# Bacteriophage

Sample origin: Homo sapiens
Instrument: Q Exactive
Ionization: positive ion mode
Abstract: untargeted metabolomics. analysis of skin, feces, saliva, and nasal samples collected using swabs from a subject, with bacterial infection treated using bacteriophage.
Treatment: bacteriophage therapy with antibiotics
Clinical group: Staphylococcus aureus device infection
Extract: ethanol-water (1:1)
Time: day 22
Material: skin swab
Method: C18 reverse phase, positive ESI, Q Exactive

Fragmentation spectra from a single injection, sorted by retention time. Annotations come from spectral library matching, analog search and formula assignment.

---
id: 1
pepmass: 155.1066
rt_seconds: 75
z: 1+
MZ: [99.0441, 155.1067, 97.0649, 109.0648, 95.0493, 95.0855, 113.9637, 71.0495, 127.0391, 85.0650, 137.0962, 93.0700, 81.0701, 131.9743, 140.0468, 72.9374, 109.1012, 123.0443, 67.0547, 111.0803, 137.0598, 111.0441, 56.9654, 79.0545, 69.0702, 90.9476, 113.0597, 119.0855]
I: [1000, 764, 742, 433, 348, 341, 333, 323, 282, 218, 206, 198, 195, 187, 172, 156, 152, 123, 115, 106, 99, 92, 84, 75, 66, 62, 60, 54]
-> Ion formula C9H15O2+; adduct and structure open.
Peak formulas, by exact mass: 67.0547 = C5H7+ (C4H8O2 lost) | 69.0702 = C5H9+ (C4H6O2 lost) | 71.0495 = C4H7O+ (C5H8O lost) | 79.0545 = C6H7+ (C3H8O2 lost) | 81.0701 = C6H9+ (C3H6O2 lost) | 85.0650 = C5H9O+ (C4H6O lost) | 93.0700 = C7H9+ (C2H6O2 lost) | 95.0493 = C6H7O+ (C3H8O lost) | 95.0855 = C7H11+ (C2H4O2 lost) | 97.0649 = C6H9O+ (C3H6O lost) | 99.0441 = C5H7O2+ (C4H8 lost) | 109.0648 = C7H9O+ (C2H6O lost) | 109.1012 = C8H13+ (CH2O2 lost) | 111.0441 = C6H7O2+ (C3H8 lost) | 111.0803 = C7H11O+ (C2H4O lost) | 113.0597 = C6H9O2+ (C3H6 lost) | 119.0855 = C9H11+ (2 H2O lost) | 137.0962 = C9H13O+ (H2O lost) | 155.1067 = precursor

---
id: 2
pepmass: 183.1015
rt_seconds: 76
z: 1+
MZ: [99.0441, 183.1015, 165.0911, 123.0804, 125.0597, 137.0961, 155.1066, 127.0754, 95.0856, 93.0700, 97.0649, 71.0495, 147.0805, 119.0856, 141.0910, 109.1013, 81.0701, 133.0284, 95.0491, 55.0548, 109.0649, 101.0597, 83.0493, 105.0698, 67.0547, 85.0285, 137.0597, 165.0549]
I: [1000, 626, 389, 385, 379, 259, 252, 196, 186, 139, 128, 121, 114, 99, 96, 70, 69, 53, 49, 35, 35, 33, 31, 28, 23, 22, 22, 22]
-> Ion formula C10H15O3+; adduct and structure open.
Peak formulas, by exact mass: 71.0495 = C4H7O+ (C6H8O2 lost) | 81.0701 = C6H9+ (C4H6O3 lost) | 93.0700 = C7H9+ (C3H6O3 lost) | 95.0491 = C6H7O+ (C4H8O2 lost) | 95.0856 = C7H11+ (C3H4O3 lost) | 97.0649 = C6H9O+ (C4H6O2 lost) | 99.0441 = C5H7O2+ (C5H8O lost) | 109.1013 = C8H13+ (C2H2O3 lost) | 119.0856 = C9H11+ (CH2O2 + H2O lost) | 123.0804 = C8H11O+ (C2H4O2 lost) | 125.0597 = C7H9O2+ (C3H6O lost) | 127.0754 = C7H11O2+ (C3H4O lost) | 137.0961 = C9H13O+ (CH2O2 lost) | 141.0910 = C8H13O2+ (C2H2O lost) | 147.0805 = C10H11O+ (2 H2O lost) | 155.1066 = C9H15O2+ (CO lost) | 165.0911 = C10H13O2+ (H2O lost) | 183.1015 = precursor

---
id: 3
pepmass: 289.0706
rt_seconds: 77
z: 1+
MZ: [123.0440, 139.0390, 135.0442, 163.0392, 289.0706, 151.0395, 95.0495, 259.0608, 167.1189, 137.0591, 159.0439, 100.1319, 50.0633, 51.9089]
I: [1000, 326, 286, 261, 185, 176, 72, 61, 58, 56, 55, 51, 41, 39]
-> Likely formula C15H12O6 ([M+H]+, ion C15H13O6+).
Peak formulas, by exact mass: 95.0495 = C6H7O+ (C9H6O5 lost) | 123.0440 = C7H7O2+ (C8H6O4 lost) | 135.0442 = C8H7O2+ (C7H6O4 lost) | 137.0591 = C8H9O2+ (C7H4O4 lost) | 139.0390 = C7H7O3+ (C8H6O3 lost) | 151.0395 = C8H7O3+ (C7H6O3 lost) | 159.0439 = C10H7O2+ (C5H6O4 lost) | 163.0392 = C9H7O3+ (C6H6O3 lost) | 259.0608 = C14H11O5+ (CH2O lost) | 289.0706 = precursor
Chance of each structure: O=C1Cc2c(O)cc(O)cc2OC1c1ccc(O)c(O)c1 as [M+H]+, p=11% | Leucocyanidin, Oc1cc(O)c2c(c1)OC(c1ccc(O)c(O)c1)C(O)C2O as [M+H-H2O]+, p=6% | not listed, p=83%

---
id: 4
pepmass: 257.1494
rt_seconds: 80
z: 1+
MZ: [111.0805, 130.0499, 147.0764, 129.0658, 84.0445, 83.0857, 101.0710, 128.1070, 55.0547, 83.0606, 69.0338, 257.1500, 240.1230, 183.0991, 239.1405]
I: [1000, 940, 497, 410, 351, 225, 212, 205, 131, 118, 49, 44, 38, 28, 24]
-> Ion formula C12H21N2O4+; adduct and structure open. Class: Carboxylic acids and derivatives.
Peak formulas, by exact mass: 55.0547 = C4H7+ | 69.0338 = C4H5O+ (C8H16N2O3 lost) | 83.0606 = C4H7N2+ (C8H14O4 lost) | 83.0857 = C6H11+ (C6H10N2O4 lost) | 84.0445 = C4H6NO+ (C8H15NO3 lost) | 101.0710 = C4H9N2O+ (C8H12O3 lost) | 111.0805 = C7H11O+ (C5H10N2O3 lost) | 128.1070 = C7H14NO+ (C5H7NO3 lost) | 129.0658 = C5H9N2O2+ (C7H12O2 lost) | 130.0499 = C5H8NO3+ (C7H13NO lost) | 147.0764 = C5H11N2O3+ (C7H10O lost) | 257.1500 = precursor

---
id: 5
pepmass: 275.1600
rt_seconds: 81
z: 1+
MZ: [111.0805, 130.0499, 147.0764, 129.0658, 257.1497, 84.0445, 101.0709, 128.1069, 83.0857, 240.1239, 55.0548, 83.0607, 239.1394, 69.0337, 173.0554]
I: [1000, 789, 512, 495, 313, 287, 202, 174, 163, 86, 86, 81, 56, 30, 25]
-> Likely formula C12H22N2O5 ([M+H]+, ion C12H23N2O5+). Class: Carboxylic acids and derivatives.
Peak formulas, by exact mass: 55.0548 = C4H7+ | 83.0607 = C4H7N2+ (C8H16O5 lost) | 83.0857 = C6H11+ (C6H12N2O5 lost) | 84.0445 = C4H6NO+ (C8H17NO4 lost) | 101.0709 = C4H9N2O+ (C8H14O4 lost) | 111.0805 = C7H11O+ (C5H12N2O4 lost) | 128.1069 = C7H14NO+ (C5H9NO4 lost) | 129.0658 = C5H9N2O2+ (C7H14O3 lost) | 130.0499 = C5H8NO3+ (C7H15NO2 lost) | 147.0764 = C5H11N2O3+ (C7H12O2 lost) | 239.1394 = C12H19N2O3+ (2 H2O lost) | 240.1239 = C12H18NO4+ (H2O + NH3 lost) | 257.1497 = C12H21N2O4+ (H2O lost)
Chance of each structure for C12H22N2O5 [M+H]+: N(2)-(3-hydroxy-3-methylhexanoyl)-glutamine, CCCC(C)(O)CC(=O)NC(CCC(N)=O)C(=O)O, p=30% | 5-amino-2-(3-hydroxyheptanoylamino)-5-oxopentanoic acid, CCCCC(O)CC(=O)NC(CCC(N)=O)C(=O)O (in silico), p=3% | not listed, p=67%

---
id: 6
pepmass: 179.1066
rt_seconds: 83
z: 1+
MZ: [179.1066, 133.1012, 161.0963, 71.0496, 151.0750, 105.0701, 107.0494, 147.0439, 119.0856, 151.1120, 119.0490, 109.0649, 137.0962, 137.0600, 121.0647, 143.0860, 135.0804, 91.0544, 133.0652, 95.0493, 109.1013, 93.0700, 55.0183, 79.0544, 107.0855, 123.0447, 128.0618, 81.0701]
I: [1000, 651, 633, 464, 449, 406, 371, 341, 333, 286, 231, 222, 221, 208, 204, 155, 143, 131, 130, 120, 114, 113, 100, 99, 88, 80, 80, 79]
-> Ion formula C11H15O2+; adduct and structure open.
Peak formulas, by exact mass: 55.0183 = C3H3O+ (C8H12O lost) | 71.0496 = C4H7O+ (C7H8O lost) | 79.0544 = C6H7+ (C5H8O2 lost) | 81.0701 = C6H9+ (C5H6O2 lost) | 91.0544 = C7H7+ (C4H8O2 lost) | 93.0700 = C7H9+ (C4H6O2 lost) | 95.0493 = C6H7O+ (C5H8O lost) | 105.0701 = C8H9+ (C3H6O2 lost) | 107.0494 = C7H7O+ (C4H8O lost) | 107.0855 = C8H11+ (C3H4O2 lost) | 109.0649 = C7H9O+ (C4H6O lost) | 109.1013 = C8H13+ (C3H2O2 lost) | 119.0490 = C8H7O+ (C3H8O lost) | 119.0856 = C9H11+ (C2H4O2 lost) | 121.0647 = C8H9O+ (C3H6O lost) | 123.0447 = C7H7O2+ (C4H8 lost) | 128.0618 = C10H8+• | 133.0652 = C9H9O+ (C2H6O lost) | 133.1012 = C10H13+ (CH2O2 lost) | 135.0804 = C9H11O+ (C2H4O lost) | 137.0600 = C8H9O2+ (C3H6 lost) | 137.0962 = C9H13O+ (C2H2O lost) | 143.0860 = C11H11+ (2 H2O lost) | 151.0750 = C9H11O2+ (C2H4 lost) | 151.1120 = C10H15O+ (CO lost) | 161.0963 = C11H13O+ (H2O lost) | 179.1066 = precursor

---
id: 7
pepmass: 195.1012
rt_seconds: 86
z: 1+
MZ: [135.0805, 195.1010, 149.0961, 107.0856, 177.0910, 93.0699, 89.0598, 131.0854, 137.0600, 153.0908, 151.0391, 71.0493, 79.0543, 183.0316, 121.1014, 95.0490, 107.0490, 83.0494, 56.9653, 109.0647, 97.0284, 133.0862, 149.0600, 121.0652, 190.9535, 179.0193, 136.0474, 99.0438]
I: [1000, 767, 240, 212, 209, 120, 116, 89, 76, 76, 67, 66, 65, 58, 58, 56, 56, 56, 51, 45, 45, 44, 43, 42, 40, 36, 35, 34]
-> Ion formula C11H15O3+; adduct and structure open.
Peak formulas, by exact mass: 71.0493 = C4H7O+ (C7H8O2 lost) | 79.0543 = C6H7+ (C5H8O3 lost) | 83.0494 = C5H7O+ (C6H8O2 lost) | 93.0699 = C7H9+ (C4H6O3 lost) | 95.0490 = C6H7O+ (C5H8O2 lost) | 97.0284 = C5H5O2+ (C6H10O lost) | 107.0490 = C7H7O+ (C4H8O2 lost) | 107.0856 = C8H11+ (C3H4O3 lost) | 109.0647 = C7H9O+ (C4H6O2 lost) | 121.0652 = C8H9O+ (C3H6O2 lost) | 121.1014 = C9H13+ (C2H2O3 lost) | 131.0854 = C10H11+ (CH2O2 + H2O lost) | 135.0805 = C9H11O+ (C2H4O2 lost) | 137.0600 = C8H9O2+ (C3H6O lost) | 149.0600 = C9H9O2+ (C2H6O lost) | 149.0961 = C10H13O+ (CH2O2 lost) | 151.0391 = C8H7O3+ (C3H8 lost) | 153.0908 = C9H13O2+ (C2H2O lost) | 177.0910 = C11H13O2+ (H2O lost) | 195.1010 = precursor

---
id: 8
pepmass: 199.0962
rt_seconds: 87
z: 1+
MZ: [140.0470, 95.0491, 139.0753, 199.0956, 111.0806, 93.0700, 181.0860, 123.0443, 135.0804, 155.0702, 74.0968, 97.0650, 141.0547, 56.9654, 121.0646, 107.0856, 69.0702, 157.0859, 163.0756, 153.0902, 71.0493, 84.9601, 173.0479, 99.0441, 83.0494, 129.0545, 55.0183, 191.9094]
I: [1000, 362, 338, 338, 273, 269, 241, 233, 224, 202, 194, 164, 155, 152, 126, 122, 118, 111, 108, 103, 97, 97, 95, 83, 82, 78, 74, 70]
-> Likely formula C10H14O4 ([M+H]+, ion C10H15O4+).
Peak formulas, by exact mass: 55.0183 = C3H3O+ (C7H12O3 lost) | 69.0702 = C5H9+ (C5H6O4 lost) | 71.0493 = C4H7O+ (C6H8O3 lost) | 83.0494 = C5H7O+ (C5H8O3 lost) | 93.0700 = C7H9+ (C3H6O4 lost) | 95.0491 = C6H7O+ (C4H8O3 lost) | 97.0650 = C6H9O+ (C4H6O3 lost) | 99.0441 = C5H7O2+ (C5H8O2 lost) | 107.0856 = C8H11+ (C2H4O4 lost) | 111.0806 = C7H11O+ (C3H4O3 lost) | 121.0646 = C8H9O+ (C2H6O3 lost) | 123.0443 = C7H7O2+ (C3H8O2 lost) | 129.0545 = C6H9O3+ (C4H6O lost) | 135.0804 = C9H11O+ (CH2O2 + H2O lost) | 139.0753 = C8H11O2+ (C2H4O2 lost) | 140.0470 = C7H8O3+• | 141.0547 = C7H9O3+ (C3H6O lost) | 153.0902 = C9H13O2+ (CH2O2 lost) | 155.0702 = C8H11O3+ (C2H4O lost) | 157.0859 = C8H13O3+ (C2H2O lost) | 163.0756 = C10H11O2+ (2 H2O lost) | 181.0860 = C10H13O3+ (H2O lost) | 199.0956 = precursor

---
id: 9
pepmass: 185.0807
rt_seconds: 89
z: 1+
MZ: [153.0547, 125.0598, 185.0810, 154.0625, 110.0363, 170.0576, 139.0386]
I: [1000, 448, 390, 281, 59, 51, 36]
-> Putatively 3,4,5-Trimethoxyphenol (C9H12O4, [M+H]+): COc1cc(O)cc(OC)c1OC. Compound class: Phenols.
Peak formulas, by exact mass: 125.0598 = C7H9O2+ (C2H4O2 lost) | 139.0386 = C7H7O3+ (C2H6O lost) | 153.0547 = C8H9O3+ (CH4O lost) | 154.0625 = C8H10O3+• | 185.0810 = precursor

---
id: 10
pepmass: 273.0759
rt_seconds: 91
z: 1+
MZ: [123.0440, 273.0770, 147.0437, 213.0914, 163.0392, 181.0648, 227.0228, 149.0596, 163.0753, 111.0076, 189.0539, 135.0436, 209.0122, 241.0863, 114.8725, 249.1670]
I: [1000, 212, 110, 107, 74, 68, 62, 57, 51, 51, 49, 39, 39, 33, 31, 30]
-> Ion formula C15H13O5+; adduct and structure open.
Peak formulas, by exact mass: 111.0076 = C5H3O3+ (C10H10O2 lost) | 123.0440 = C7H7O2+ (C8H6O3 lost) | 147.0437 = C9H7O2+ (C6H6O3 lost) | 149.0596 = C9H9O2+ (C6H4O3 lost) | 163.0392 = C9H7O3+ (C6H6O2 lost) | 181.0648 = C13H9O+ (C2H4O4 lost) | 189.0539 = C11H9O3+ (C4H4O2 lost) | 273.0770 = precursor
Chance of each structure: 3-Hydroxyphloretin, O=C(CCc1ccc(O)c(O)c1)c1c(O)cc(O)cc1O as [M+H-H2O]+, p=8% | Oc1ccc2c(c1)OCC1c3c(O)cc(O)cc3OC21 as [M+H]+ (in silico), p=4% | 3,4,9-Trihydroxypterocarpan, Oc1ccc2c(c1)OC1c3ccc(O)c(O)c3OCC21 as [M+H]+, p=3% | not listed, p=85%

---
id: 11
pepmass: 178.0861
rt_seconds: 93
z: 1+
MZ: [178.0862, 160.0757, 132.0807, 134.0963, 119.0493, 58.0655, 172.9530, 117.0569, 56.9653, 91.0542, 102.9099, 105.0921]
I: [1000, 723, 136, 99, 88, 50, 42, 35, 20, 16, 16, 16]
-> Likely formula C10H11NO2 ([M+H]+, ion C10H12NO2+).
Peak formulas, by exact mass: 58.0655 = C3H8N+ (C7H4O2 lost) | 119.0493 = C8H7O+ (C2H5NO lost) | 132.0807 = C9H10N+ (CH2O2 lost) | 134.0963 = C9H12N+ (CO2 lost) | 160.0757 = C10H10NO+ (H2O lost) | 178.0862 = precursor
Chance of each structure for C10H11NO2 [M+H]+: CN1CC23CC1C=CC2=CC(=O)O3, p=6% | 3-(methylaminomethyl)-3H-2-benzofuran-1-one, CNCC1OC(=O)c2ccccc21, p=6% | not listed, p=88%

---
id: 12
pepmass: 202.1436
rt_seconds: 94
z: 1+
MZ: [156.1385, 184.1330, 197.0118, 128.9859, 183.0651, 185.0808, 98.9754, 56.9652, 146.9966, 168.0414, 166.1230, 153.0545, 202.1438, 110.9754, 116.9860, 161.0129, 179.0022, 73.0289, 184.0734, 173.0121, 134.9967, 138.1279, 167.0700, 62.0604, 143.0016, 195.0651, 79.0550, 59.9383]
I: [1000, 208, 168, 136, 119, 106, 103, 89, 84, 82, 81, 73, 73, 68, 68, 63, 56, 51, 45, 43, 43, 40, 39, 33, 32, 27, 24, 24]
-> Likely formula C10H19NO3 ([M+H]+, ion C10H20NO3+). Class: Carboxylic acids and derivatives.
Peak formulas, by exact mass: 73.0289 = C3H5O2+ (C7H15NO lost) | 156.1385 = C9H18NO+ (CH2O2 lost) | 166.1230 = C10H16NO+ (2 H2O lost) | 184.1330 = C10H18NO2+ (H2O lost) | 202.1438 = precursor

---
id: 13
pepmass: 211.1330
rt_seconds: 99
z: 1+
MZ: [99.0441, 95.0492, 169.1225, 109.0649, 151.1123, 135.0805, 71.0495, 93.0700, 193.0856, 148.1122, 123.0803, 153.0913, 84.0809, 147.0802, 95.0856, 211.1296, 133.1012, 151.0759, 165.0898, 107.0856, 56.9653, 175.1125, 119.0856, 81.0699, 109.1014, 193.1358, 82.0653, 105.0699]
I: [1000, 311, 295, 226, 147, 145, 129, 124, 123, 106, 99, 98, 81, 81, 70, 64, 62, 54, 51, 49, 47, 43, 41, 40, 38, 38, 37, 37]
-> Ion formula C12H19O3+; adduct and structure open.
Peak formulas, by exact mass: 71.0495 = C4H7O+ (C8H12O2 lost) | 81.0699 = C6H9+ (C6H10O3 lost) | 93.0700 = C7H9+ (C5H10O3 lost) | 95.0492 = C6H7O+ (C6H12O2 lost) | 95.0856 = C7H11+ (C5H8O3 lost) | 99.0441 = C5H7O2+ (C7H12O lost) | 107.0856 = C8H11+ (C4H8O3 lost) | 109.0649 = C7H9O+ (C5H10O2 lost) | 119.0856 = C9H11+ (C3H8O3 lost) | 123.0803 = C8H11O+ (C4H8O2 lost) | 133.1012 = C10H13+ (C2H6O3 lost) | 135.0805 = C9H11O+ (C3H8O2 lost) | 147.0802 = C10H11O+ (C2H8O2 lost) | 151.0759 = C9H11O2+ (C3H8O lost) | 151.1123 = C10H15O+ (C2H4O2 lost) | 153.0913 = C9H13O2+ (C3H6O lost) | 169.1225 = C10H17O2+ (C2H2O lost) | 175.1125 = C12H15O+ (2 H2O lost)

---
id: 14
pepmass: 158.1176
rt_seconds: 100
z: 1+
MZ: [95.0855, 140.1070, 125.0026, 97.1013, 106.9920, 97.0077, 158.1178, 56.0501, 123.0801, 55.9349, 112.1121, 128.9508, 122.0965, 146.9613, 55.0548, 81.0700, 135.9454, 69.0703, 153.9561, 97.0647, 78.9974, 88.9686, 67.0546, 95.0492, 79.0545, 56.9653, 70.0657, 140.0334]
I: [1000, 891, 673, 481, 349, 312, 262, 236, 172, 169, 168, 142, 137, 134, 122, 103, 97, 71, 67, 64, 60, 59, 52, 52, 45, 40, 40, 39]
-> Ion formula C8H16NO2+; adduct and structure open.
Peak formulas, by exact mass: 55.0548 = C4H7+ (C4H9NO2 lost) | 56.0501 = C3H6N+ (C5H10O2 lost) | 67.0546 = C5H7+ (C3H9NO2 lost) | 69.0703 = C5H9+ (C3H7NO2 lost) | 79.0545 = C6H7+ (C2H9NO2 lost) | 81.0700 = C6H9+ (C2H7NO2 lost) | 95.0492 = C6H7O+ (C2H9NO lost) | 95.0855 = C7H11+ (CH5NO2 lost) | 97.0647 = C6H9O+ (C2H7NO lost) | 97.1013 = C7H13+ (CH3NO2 lost) | 112.1121 = C7H14N+ (CH2O2 lost) | 122.0965 = C8H12N+ (2 H2O lost) | 123.0801 = C8H11O+ (H2O + NH3 lost) | 140.1070 = C8H14NO+ (H2O lost) | 158.1178 = precursor

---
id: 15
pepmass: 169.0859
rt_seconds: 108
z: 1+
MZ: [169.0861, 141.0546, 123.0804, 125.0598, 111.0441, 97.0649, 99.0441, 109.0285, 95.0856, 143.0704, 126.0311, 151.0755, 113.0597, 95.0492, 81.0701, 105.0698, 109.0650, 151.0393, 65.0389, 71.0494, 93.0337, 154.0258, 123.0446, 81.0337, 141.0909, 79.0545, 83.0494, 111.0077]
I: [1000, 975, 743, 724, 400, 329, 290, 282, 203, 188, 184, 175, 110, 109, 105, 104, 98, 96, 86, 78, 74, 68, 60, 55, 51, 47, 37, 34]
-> Ion formula C9H13O3+; adduct and structure open.
Peak formulas, by exact mass: 65.0389 = C5H5+ (C4H8O3 lost) | 71.0494 = C4H7O+ (C5H6O2 lost) | 79.0545 = C6H7+ (C3H6O3 lost) | 81.0337 = C5H5O+ (C4H8O2 lost) | 81.0701 = C6H9+ (C3H4O3 lost) | 93.0337 = C6H5O+ (C3H8O2 lost) | 95.0492 = C6H7O+ (C3H6O2 lost) | 95.0856 = C7H11+ (C2H2O3 lost) | 97.0649 = C6H9O+ (C3H4O2 lost) | 99.0441 = C5H7O2+ (C4H6O lost) | 105.0698 = C8H9+ (CH2O2 + H2O lost) | 109.0285 = C6H5O2+ (C3H8O lost) | 109.0650 = C7H9O+ (C2H4O2 lost) | 111.0441 = C6H7O2+ (C3H6O lost) | 113.0597 = C6H9O2+ (C3H4O lost) | 123.0446 = C7H7O2+ (C2H6O lost) | 123.0804 = C8H11O+ (CH2O2 lost) | 125.0598 = C7H9O2+ (C2H4O lost) | 126.0311 = C6H6O3+• | 141.0546 = C7H9O3+ (C2H4 lost) | 141.0909 = C8H13O2+ (CO lost) | 143.0704 = C7H11O3+ (C2H2 lost) | 151.0755 = C9H11O2+ (H2O lost) | 169.0861 = precursor

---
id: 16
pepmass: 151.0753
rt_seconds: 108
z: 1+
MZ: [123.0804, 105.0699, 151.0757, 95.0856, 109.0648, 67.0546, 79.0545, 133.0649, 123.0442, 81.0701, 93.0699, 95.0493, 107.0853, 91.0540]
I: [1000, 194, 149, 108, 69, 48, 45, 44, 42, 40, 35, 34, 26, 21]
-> Ion formula C9H11O2+; adduct and structure open.
Peak formulas, by exact mass: 67.0546 = C5H7+ (C4H4O2 lost) | 79.0545 = C6H7+ (C3H4O2 lost) | 95.0856 = C7H11+ (C2O2 lost) | 105.0699 = C8H9+ (CH2O2 lost) | 109.0648 = C7H9O+ (C2H2O lost) | 123.0442 = C7H7O2+ (C2H4 lost) | 123.0804 = C8H11O+ (CO lost) | 133.0649 = C9H9O+ (H2O lost) | 151.0757 = precursor

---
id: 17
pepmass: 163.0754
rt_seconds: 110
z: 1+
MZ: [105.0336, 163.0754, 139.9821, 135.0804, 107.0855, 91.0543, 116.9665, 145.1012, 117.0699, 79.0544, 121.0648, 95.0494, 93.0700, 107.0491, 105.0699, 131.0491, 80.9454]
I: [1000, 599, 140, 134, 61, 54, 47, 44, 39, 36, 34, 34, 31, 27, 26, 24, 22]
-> Ion formula C10H11O2+; adduct and structure open.
Peak formulas, by exact mass: 91.0543 = C7H7+ (C3H4O2 lost) | 105.0336 = C7H5O+ (C3H6O lost) | 107.0855 = C8H11+ (C2O2 lost) | 135.0804 = C9H11O+ (CO lost) | 163.0754 = precursor
Chance of each structure for C10H10O2 [M+H]+: Allyl benzoate, C=CCOC(=O)c1ccccc1, p=31% | Benzoylacetone, CC(=O)CC(=O)c1ccccc1, p=10% | cyclopropyl benzoate, O=C(OC1CC1)c1ccccc1, p=6% | not listed, p=53%

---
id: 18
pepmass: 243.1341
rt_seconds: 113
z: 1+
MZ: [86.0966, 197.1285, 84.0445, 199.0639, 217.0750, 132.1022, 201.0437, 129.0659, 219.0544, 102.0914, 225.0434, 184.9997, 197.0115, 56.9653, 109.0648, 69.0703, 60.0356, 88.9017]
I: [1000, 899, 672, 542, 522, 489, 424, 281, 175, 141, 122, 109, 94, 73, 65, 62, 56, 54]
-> Ion formula C11H19N2O4+; adduct and structure open.
Peak formulas, by exact mass: 69.0703 = C5H9+ (C6H10N2O4 lost) | 84.0445 = C4H6NO+ (C7H13NO3 lost) | 86.0966 = C5H12N+ (C6H7NO4 lost) | 102.0914 = C5H12NO+ (C6H7NO3 lost) | 109.0648 = C7H9O+ (C4H10N2O3 lost) | 129.0659 = C5H9N2O2+ (C6H10O2 lost) | 132.1022 = C6H14NO2+ (C5H5NO2 lost) | 197.1285 = C10H17N2O2+ (CH2O2 lost)

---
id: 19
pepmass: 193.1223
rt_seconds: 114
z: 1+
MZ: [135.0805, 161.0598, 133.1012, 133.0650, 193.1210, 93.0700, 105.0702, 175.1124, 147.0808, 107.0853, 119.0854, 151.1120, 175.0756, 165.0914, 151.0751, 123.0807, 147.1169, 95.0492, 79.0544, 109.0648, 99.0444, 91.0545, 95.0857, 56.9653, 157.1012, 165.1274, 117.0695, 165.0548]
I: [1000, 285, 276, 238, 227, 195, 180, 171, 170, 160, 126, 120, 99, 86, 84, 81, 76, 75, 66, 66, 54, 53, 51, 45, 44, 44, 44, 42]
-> Ion formula C12H17O2+; adduct and structure open.
Peak formulas, by exact mass: 79.0544 = C6H7+ (C6H10O2 lost) | 91.0545 = C7H7+ (C5H10O2 lost) | 93.0700 = C7H9+ (C5H8O2 lost) | 95.0492 = C6H7O+ (C6H10O lost) | 95.0857 = C7H11+ (C5H6O2 lost) | 99.0444 = C5H7O2+ (C7H10 lost) | 105.0702 = C8H9+ (C4H8O2 lost) | 107.0853 = C8H11+ (C4H6O2 lost) | 109.0648 = C7H9O+ (C5H8O lost) | 117.0695 = C9H9+ (C3H8O2 lost) | 119.0854 = C9H11+ (C3H6O2 lost) | 123.0807 = C8H11O+ (C4H6O lost) | 133.0650 = C9H9O+ (C3H8O lost) | 133.1012 = C10H13+ (C2H4O2 lost) | 135.0805 = C9H11O+ (C3H6O lost) | 147.0808 = C10H11O+ (C2H6O lost) | 147.1169 = C11H15+ (CH2O2 lost) | 151.0751 = C9H11O2+ (C3H6 lost) | 151.1120 = C10H15O+ (C2H2O lost) | 157.1012 = C12H13+ (2 H2O lost) | 165.0914 = C10H13O2+ (C2H4 lost) | 165.1274 = C11H17O+ (CO lost) | 175.1124 = C12H15O+ (H2O lost) | 193.1210 = precursor

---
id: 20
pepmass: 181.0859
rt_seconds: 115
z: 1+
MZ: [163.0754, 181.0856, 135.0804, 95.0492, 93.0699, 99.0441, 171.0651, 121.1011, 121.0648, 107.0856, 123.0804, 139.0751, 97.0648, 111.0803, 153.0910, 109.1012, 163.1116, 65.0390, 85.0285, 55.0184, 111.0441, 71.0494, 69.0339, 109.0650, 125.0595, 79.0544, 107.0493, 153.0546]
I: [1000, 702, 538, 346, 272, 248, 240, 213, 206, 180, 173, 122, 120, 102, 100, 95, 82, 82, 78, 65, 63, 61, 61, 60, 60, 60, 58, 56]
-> Ion formula C10H13O3+; adduct and structure open.
Peak formulas, by exact mass: 55.0184 = C3H3O+ (C7H10O2 lost) | 65.0390 = C5H5+ (C5H8O3 lost) | 69.0339 = C4H5O+ (C6H8O2 lost) | 71.0494 = C4H7O+ (C6H6O2 lost) | 79.0544 = C6H7+ (C4H6O3 lost) | 85.0285 = C4H5O2+ (C6H8O lost) | 93.0699 = C7H9+ (C3H4O3 lost) | 95.0492 = C6H7O+ (C4H6O2 lost) | 97.0648 = C6H9O+ (C4H4O2 lost) | 99.0441 = C5H7O2+ (C5H6O lost) | 107.0493 = C7H7O+ (C3H6O2 lost) | 107.0856 = C8H11+ (C2H2O3 lost) | 109.0650 = C7H9O+ (C3H4O2 lost) | 109.1012 = C8H13+ (C2O3 lost) | 111.0441 = C6H7O2+ (C4H6O lost) | 111.0803 = C7H11O+ (C3H2O2 lost) | 121.0648 = C8H9O+ (C2H4O2 lost) | 123.0804 = C8H11O+ (C2H2O2 lost) | 125.0595 = C7H9O2+ (C3H4O lost) | 135.0804 = C9H11O+ (CH2O2 lost) | 139.0751 = C8H11O2+ (C2H2O lost) | 153.0546 = C8H9O3+ (C2H4 lost) | 153.0910 = C9H13O2+ (CO lost) | 163.0754 = C10H11O2+ (H2O lost) | 181.0856 = precursor

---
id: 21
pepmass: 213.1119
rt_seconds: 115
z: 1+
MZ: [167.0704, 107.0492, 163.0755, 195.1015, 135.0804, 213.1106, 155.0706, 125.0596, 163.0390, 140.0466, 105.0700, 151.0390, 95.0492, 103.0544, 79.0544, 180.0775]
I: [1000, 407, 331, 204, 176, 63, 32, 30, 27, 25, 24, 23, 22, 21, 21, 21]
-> Ion formula C11H17O4+; adduct and structure open. Class: Phenols.
Peak formulas, by exact mass: 107.0492 = C7H7O+ (C4H10O3 lost) | 135.0804 = C9H11O+ (C2H6O3 lost) | 163.0755 = C10H11O2+ (CH6O2 lost) | 167.0704 = C9H11O3+ (C2H6O lost) | 195.1015 = C11H15O3+ (H2O lost) | 213.1106 = precursor

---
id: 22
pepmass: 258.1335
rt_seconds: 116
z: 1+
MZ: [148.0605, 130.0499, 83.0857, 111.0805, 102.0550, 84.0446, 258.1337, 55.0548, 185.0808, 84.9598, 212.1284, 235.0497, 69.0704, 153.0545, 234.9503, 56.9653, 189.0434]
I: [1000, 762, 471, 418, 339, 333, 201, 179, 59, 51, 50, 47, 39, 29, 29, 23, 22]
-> Level 3: related to the [M+H]+ ion of a known compound, CCCCC=CC(=O)NC(CCC(N)=O)C(=O)O, with +O -HN (+0.9840 Da). 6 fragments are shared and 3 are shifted. So [M+H]+ of C12H19NO5. Treat the relationship as a lead only.
Peak formulas, by exact mass: 55.0548 = C4H7+ | 69.0704 = C5H9+ (C7H11NO5 lost) | 83.0857 = C6H11+ (C6H9NO5 lost) | 84.0446 = C4H6NO+ (C8H14O4 lost) | 102.0550 = C4H8NO2+ (C8H12O3 lost) | 111.0805 = C7H11O+ (C5H9NO4 lost) | 130.0499 = C5H8NO3+ (C7H12O2 lost) | 148.0605 = C5H10NO4+ (C7H10O lost) | 212.1284 = C11H18NO3+ (CH2O2 lost) | 258.1337 = precursor
